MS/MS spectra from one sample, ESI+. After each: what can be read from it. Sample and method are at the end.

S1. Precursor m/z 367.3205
strong (>30%): 57.0343 [C3H5O+] 57.0707 [C4H9+] 67.0549 [C5H7+] 69.0705 [C5H9+] 71.0862 [C5H11+] 81.0704 [C6H9+] 83.0861 [C6H11+] 95.0859 [C7H11+] 97.1016 [C7H13+] 109.1015 [C8H13+] 367.3199 [C23H43O3+ (precursor)]
medium (5-30%): 55.0550 [C4H7+] 79.0548 [C6H7+] 85.1017 [C6H13+] 93.0703 [C7H9+] 97.0652 [C6H9O+] 107.0858 [C8H11+] 111.0807 [C7H11O+] 111.1171 [C8H15+] 121.1013 [C9H13+] 123.1170 [C9H15+] 125.0962 [C8H13O+] 135.1168 [C10H15+] 137.1324 [C10H17+] 139.1116 [C9H15O+] 149.1324 [C11H17+] 163.1480 [C12H19+] 275.2730 293.2833
weak (<5%): 71.0498 [C4H7O+] 85.0653 [C5H9O+] 99.0808 [C6H11O+] 113.0964 [C7H13O+] 125.1326 [C9H17+] 153.1272 [C10H17O+] 177.1637 [C13H21+]
Call: Ion formula C23H43O3+; adduct and structure open. Class: Glycerolipids. Estimated probability 1.00. Retention time: 1520 s.

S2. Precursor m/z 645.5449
strong (>30%): 57.0707 [C4H9+] 67.0549 [C5H7+] 69.0706 [C5H9+] 71.0862 [C5H11+] 81.0705 [C6H9+] 83.0861 [C6H11+] 93.0704 [C7H9+] 95.0860 [C7H11+] 97.1017 [C7H13+] 107.0859 [C8H11+] 109.1016 [C8H13+] 121.1015 [C9H13+] 135.1169 [C10H15+] 163.1482 [C12H19+] 177.1639 [C13H21+] 243.2106 [C18H27+] 261.2211 [C18H29O+] 367.3204 [C23H43O3+] 553.4974 [C38H65O2+ (loss of C3H8O3)]
medium (5-30%): 79.0549 [C6H7+] 85.0654 [C5H9O+] 85.1018 [C6H13+] 111.1171 [C8H15+] 119.0858 [C9H11+] 123.1171 [C9H15+] 131.0857 [C10H11+] 133.1012 [C10H13+] 145.1013 [C11H13+] 147.1168 [C11H15+] 149.0959 [C10H13O+] 149.1324 [C11H17+] 159.1168 [C12H15+] 173.1326 [C13H17+] 233.2263 [C17H29+] 627.5327 645.5458 [C41H73O5+ (precursor)]
Call: Likely formula C41H72O5 ([M+H]+, ion C41H73O5+). Class: Glycerolipids. Estimated probability 0.93. Retention time: 1526 s.

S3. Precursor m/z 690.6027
strong (>30%): 81.0704 [C6H9+] 95.0859 [C7H11+] 121.1013 [C9H13+] 363.2887 367.3200
medium (5-30%): 55.0550 [C4H7+] 57.0343 [C3H5O+] 57.0707 [C4H9+] 67.0549 [C5H7+] 69.0705 [C5H9+] 71.0861 [C5H11+] 79.0548 [C6H7+] 83.0860 [C6H11+] 85.1017 [C6H13+] 93.0703 [C7H9+] 97.1016 [C7H13+] 105.0702 [C8H9+] 107.0858 [C8H11+] 109.1015 [C8H13+] 111.1171 [C8H15+] 119.0857 [C9H11+] 123.1170 [C9H15+] 131.0855 [C10H11+] 133.1012 [C10H13+] 135.1168 [C10H15+] 145.1011 [C11H13+] 149.1324 [C11H17+] 159.1167 [C12H15+] 163.1480 [C12H19+] 173.1324 [C13H17+] 177.1637 [C13H21+] 191.1792 [C14H23+] 205.1949 [C15H25+] 271.2416 289.2521 293.2834
Call: Level 3: DG 20:1_20:3 | C43H76O5 | [M+NH4]+. Retention time: 1539 s.

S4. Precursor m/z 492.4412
strong (>30%): 107.0494 [C7H7O+] 149.0597 [C9H9O2+]
medium (5-30%): 57.0707 [C4H9+] 71.0862 [C5H11+] 80.9484 85.1017 [C6H13+] 163.1117 [C11H15O+] 167.0703 [C9H11O3+]
weak (<5%): 82.9455 121.0650 198.8620 205.1221 320.3309
Call: Likely formula C31H54O3 ([M+NH4]+, ion C31H58NO3+). Class: Fatty Acyls. Estimated probability 0.99. Retention time: 1542 s.
Chance of each structure for C31H54O3 [M+NH4]+: octadecyl 3-(3-tert-butyl-4-hydroxyphenyl)propanoate, CCCCCCCCCCCCCCCCCCOC(=O)CCc1ccc(O)c(C(C)(C)C)c1, p=0.15; tetradecyl 3-(3,5-ditert-butyl-4-hydroxyphenyl)propanoate, CCCCCCCCCCCCCCOC(=O)CCc1cc(C(C)(C)C)c(O)c(C(C)(C)C)c1, p=0.15; other, p=0.70

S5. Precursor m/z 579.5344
strong (>30%): 57.0707 [C4H9+] 71.0862 [C5H11+] 81.0705 [C6H9+] 83.0861 [C6H11+] 85.1017 [C6H13+] 95.0860 [C7H11+] 97.1016 [C7H13+] 109.1015 [C8H13+]
medium (5-30%): 55.0551 [C4H7+] 67.0550 [C5H7+] 69.0706 [C5H9+] 93.0371 99.1172 [C7H15+] 111.1171 [C8H15+] 123.1170 [C9H15+] 137.1325 [C10H17+] 239.2368 [C16H31O+] 579.5338 [C37H71O4+ (precursor)]
weak (<5%): 75.0267 85.0654 113.1329 125.1326 151.1479 165.1640 267.2674
Call: Ion formula C37H71O4+; adduct and structure open. Class: Glycerolipids. Estimated probability 1.00. Retention time: 1550 s.

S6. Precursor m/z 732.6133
strong (>30%): 57.0707 [C4H9+] 67.0550 [C5H7+] 81.0705 [C6H9+] 93.0704 [C7H9+] 95.0860 [C7H11+] 107.0859 [C8H11+] 109.1015 [C8H13+] 121.1014 [C9H13+] 127.1119 [C8H15O+] 135.1169 [C10H15+] 177.1638 [C13H21+] 184.0734 201.1486 [C11H21O3+] 437.3623 [C27H49O4+]
medium (5-30%): 69.0707 [C5H9+] 71.0863 [C5H11+] 79.0548 [C6H7+] 83.0861 [C6H11+] 97.1017 [C7H13+] 105.0703 [C8H9+] 119.0857 [C9H11+] 123.1172 [C9H15+] 133.1013 [C10H13+] 137.1326 [C10H17+] 145.1012 [C11H13+] 147.1169 [C11H15+] 149.1325 [C11H17+] 159.1169 [C12H15+] 163.1482 [C12H19+] 173.1326 [C13H17+] 175.1484 [C13H19+] 237.2207 243.2106 [C18H27+] 261.2212 [C18H29O+] 311.2580 [C19H35O3+] 461.3629 [C29H49O4+]
Call: triacylglycerol; TG 42:4; C45H78O6; [M+NH4]+. Retention time: 1556 s.

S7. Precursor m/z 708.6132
strong (>30%): 57.0707 [C4H9+] 127.1119 [C8H15O+] 437.3623 [C27H49O4+] 547.4718 [C35H63O4+]
medium (5-30%): 67.0549 [C5H7+] 69.0705 [C5H9+] 71.0862 [C5H11+] 81.0704 [C6H9+] 83.0861 [C6H11+] 93.0704 [C7H9+] 95.0860 [C7H11+] 97.1016 [C7H13+] 107.0859 [C8H11+] 109.1015 [C8H13+] 111.1172 [C8H15+] 121.1014 [C9H13+] 123.1171 [C9H15+] 135.1169 [C10H15+] 137.1325 [C10H17+] 149.1325 [C11H17+] 219.2106 [C16H27+] 237.2211 [C16H29O+] 465.3935 [C29H53O4+]
weak (<5%): 55.0551 [C4H7+] 79.0548 85.0653 85.1017 99.0808 111.0808 153.1274 155.1430 163.1481 201.1486 311.2576 495.2654 519.4404
Call: Level 3: TG 40:2 | C43H78O6 | [M+NH4]+. Retention time: 1559 s.

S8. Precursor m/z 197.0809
strong (>30%): 197.0808 [C10H13O4+ (precursor)]
medium (5-30%): 80.9484 137.0597 [C8H9O2+ (loss of C2H4O2)] 151.0754 [C9H11O2+ (loss of CH2O2)] 154.0624 [C8H10O3+•] 169.0859 [C9H13O3+ (loss of CO)] 182.0574 [C9H10O4+•]
weak (<5%): 81.0705 [C6H9+] 93.0703 95.0860 [C7H11+] 109.0651 [C7H9O+ (loss of C3H4O3)] 121.0650 123.0806 [C8H11O+ (loss of C2H2O3)] 136.0519 149.0596 164.0468 165.0547 179.0703 [C10H11O3+ (loss of H2O)]
Call: Ion formula C10H13O4+; adduct and structure open. Estimated probability 1.00. Retention time: 1562 s.

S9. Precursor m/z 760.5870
strong (>30%): 81.0705 [C6H9+] 95.0860 [C7H11+] 107.0860 [C8H11+] 109.1016 [C8H13+] 121.1015 [C9H13+] 123.1171 [C9H15+] 149.1326 [C11H17+]
medium (5-30%): 55.0551 [C4H7+] 67.0549 [C5H7+] 69.0706 [C5H9+] 79.0548 [C6H7+] 83.0861 [C6H11+] 93.0704 [C7H9+] 97.1017 [C7H13+] 105.0703 [C8H9+] 119.0858 [C9H11+] 133.1013 [C10H13+] 135.1169 [C10H15+] 137.1326 [C10H17+] 147.1168 [C11H15+] 159.1169 [C12H15+] 161.1325 [C12H17+] 163.1481 [C12H19+] 175.1482 [C13H19+] 177.1638 [C13H21+] 184.0735 [C5H15NO4P+] 189.1638 [C14H21+]
weak (<5%): 57.0707 [C4H9+] 91.0548 [C7H7+] 145.1013 173.1324 [C13H17+] 179.0340 187.1481 191.1795 [C14H23+] 203.1795 217.1950 [C16H25+]
Call: C42H83NO8P+ fits the precursor and fragments; [M+H]+ of C42H82NO8P. Structure not assigned. Retention time: 1563 s.

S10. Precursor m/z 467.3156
strong (>30%): 197.0809 [C10H13O4+]
medium (5-30%): 57.0707 [C4H9+] 67.0549 [C5H7+] 71.0862 [C5H11+] 81.0704 [C6H9+] 93.0372 95.0860 [C7H11+] 107.0859 [C8H11+] 109.1016 [C8H13+] 113.0601 [C6H9O2+] 121.1014 [C9H13+] 123.1171 [C9H15+] 133.1013 [C10H13+] 135.1169 [C10H15+] 147.1169 [C11H15+] 149.1325 [C11H17+] 161.1326 [C12H17+] 181.0859 [C10H13O3+] 217.1951 [C16H25+] 237.1123 [C13H17O4+] 467.3161 [C30H43O4+ (precursor)]
weak (<5%): 69.0706 [C5H9+] 83.0862 85.0654 [C5H9O+] 85.1018 [C6H13+] 97.1017 [C7H13+] 119.0857 159.1168 163.1485 173.1324 [C13H17+] 175.1480 [C13H19+] 189.1639 195.1014 [C11H15O3+] 203.1794 215.1796 [C16H23+] 231.1014
Call: Best ion formula, uncertain: C30H43O4+. Estimated probability 0.74. Retention time: 1563 s.

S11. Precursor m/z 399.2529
strong (>30%): 197.0809 [C10H13O4+]
medium (5-30%): 57.0707 [C4H9+] 67.0549 [C5H7+] 71.0862 [C5H11+] 81.0705 [C6H9+] 83.0861 [C6H11+] 85.1018 [C6H13+] 93.0703 [C7H9+] 95.0860 [C7H11+] 97.1017 [C7H13+] 101.0602 [C5H9O2+] 105.0704 [C8H9+] 107.0859 [C8H11+] 109.1015 [C8H13+] 111.0444 [C6H7O2+] 121.1014 [C9H13+] 123.1171 [C9H15+] 129.0548 [C6H9O3+] 133.1012 [C10H13+] 135.1168 [C10H15+] 147.0652 [C6H11O4+] 147.1168 [C11H15+] 149.1326 [C11H17+] 159.1168 [C12H15+] 161.1324 [C12H17+] 163.1480 [C12H19+] 181.0858 [C10H13O3+] 189.1638 [C14H21+] 231.1015 [C14H15O3+] 296.2948 353.2473 [C24H33O2+ (loss of CH2O2)] 353.3200 367.2267 [C24H31O3+ (loss of CH4O)] 381.2424 [C25H33O3+ (loss of H2O)] 381.3148 399.2532 [C25H35O4+ (precursor)]
Call: Ion formula C25H35O4+; adduct and structure open. Estimated probability 0.99. Retention time: 1563 s.

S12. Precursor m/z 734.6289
strong (>30%): 57.0707 [C4H9+] 67.0550 [C5H7+] 69.0706 [C5H9+] 81.0705 [C6H9+] 83.0861 [C6H11+] 93.0704 [C7H9+] 95.0860 [C7H11+] 97.1016 [C7H13+] 107.0859 [C8H11+] 109.1014 [C8H13+] 121.1014 [C9H13+] 123.1170 [C9H15+] 127.1119 [C8H15O+] 135.1168 [C10H15+] 163.1481 [C12H19+] 237.2212 [C16H29O+] 283.2266 [C17H31O3+] 311.2577 463.3776 491.4090 519.4408 [C33H59O4+] 547.4721 [C35H63O4+]
medium (5-30%): 55.0551 [C4H7+] 71.0862 [C5H11+] 97.0652 [C6H9O+] 99.0808 [C6H11O+] 111.1172 [C8H15+] 137.1325 [C10H17+] 149.1325 [C11H17+] 153.1275 [C10H17O+] 181.1587 [C12H21O+] 184.0733 191.1794 [C14H23+] 219.2105 [C16H27+] 409.3310 [C25H45O4+] 437.3628 [C27H49O4+]
Call: triacylglycerol; TG 42:3; C45H80O6; [M+NH4]+. Retention time: 1566 s.

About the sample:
Organism listed for the study: Bathymodiolus antarcticus|1684310
Acquired on: Q Exactive
Preparation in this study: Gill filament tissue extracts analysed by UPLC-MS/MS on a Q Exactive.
Run details: material: gill filament
Project: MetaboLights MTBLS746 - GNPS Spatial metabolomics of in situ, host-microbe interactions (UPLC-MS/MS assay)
Keywords: GNPS Metabolomics MetaboLights
MassIVE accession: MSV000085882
